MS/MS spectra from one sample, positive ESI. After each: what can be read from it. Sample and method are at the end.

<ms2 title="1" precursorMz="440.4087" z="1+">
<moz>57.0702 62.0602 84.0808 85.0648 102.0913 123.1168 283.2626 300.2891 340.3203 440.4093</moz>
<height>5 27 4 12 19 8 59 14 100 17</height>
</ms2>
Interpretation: C27H54NO3+; most likely C27H53NO3 as [M+H]+. No structure assigned. Retention time: 4.6 min.
Candidates for C27H53NO3 [M+H]+, with the chance of each: CCCCCCCCCCCCCCCC(=O)OCCN1C(C)(C)CC(O)CC1(C)C (in silico) 0.20; other 0.80
Peaks: 57.0702 C4H9+; 62.0602 C2H8NO+; 84.0808 C5H10N+; 85.0648 C5H9O+; 102.0913 C5H12NO+; 123.1168 C9H15+; 283.2626 C18H35O2+ loss of C9H19NO; 300.2891 C18H38NO2+ loss of C9H16O; 340.3203 C21H42NO2+ loss of C6H12O; 440.4093 C27H54NO3+ precursor

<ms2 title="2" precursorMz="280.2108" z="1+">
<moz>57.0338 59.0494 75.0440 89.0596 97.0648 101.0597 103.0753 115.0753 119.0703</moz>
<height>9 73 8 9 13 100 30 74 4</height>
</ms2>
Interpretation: Composition C13H30NO5+; not identified further. Retention time: 4.6 min.
Peaks: 57.0338 C3H5O+; 59.0494 C3H7O+; 75.0440 C3H7O2+; 89.0596 C4H9O2+ loss of C9H21NO3; 97.0648 C6H9O+ loss of C7H21NO4; 101.0597 C5H9O2+ loss of C8H21NO3; 103.0753 C5H11O2+ loss of C8H19NO3; 115.0753 C6H11O2+ loss of C7H19NO3; 119.0703 C5H11O3+ loss of C8H19NO2

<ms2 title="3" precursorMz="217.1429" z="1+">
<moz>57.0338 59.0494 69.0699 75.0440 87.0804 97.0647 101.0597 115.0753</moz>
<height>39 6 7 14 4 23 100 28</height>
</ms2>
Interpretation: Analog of Ethylene glycol diglycidyl ether (C(COCC1CO1)OCC1CO1); mass difference +42.0470, +C3H6. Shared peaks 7, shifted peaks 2. Formula C11H20O4, [M+H]+. Treat the relationship as a lead only. Retention time: 4.6 min.
Peaks: 57.0338 C3H5O+ loss of C8H16O3; 59.0494 C3H7O+ loss of C8H14O3; 75.0440 C3H7O2+ loss of C8H14O2; 97.0647 C6H9O+ loss of C5H12O3; 101.0597 C5H9O2+ loss of C6H12O2; 115.0753 C6H11O2+ loss of C5H10O2

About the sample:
Source: Mus musculus
MS platform: Thermo Exactive Plus Orbitrap
This injection: material: bone marrow-derived macrophages; time: 9 h; treatment: cystine starvation; genotype: wild type; method: HILIC, positive mode; chromatography: HILIC; XBridge BEH Amide (150 x 2.1mm, 2.5um)
Project: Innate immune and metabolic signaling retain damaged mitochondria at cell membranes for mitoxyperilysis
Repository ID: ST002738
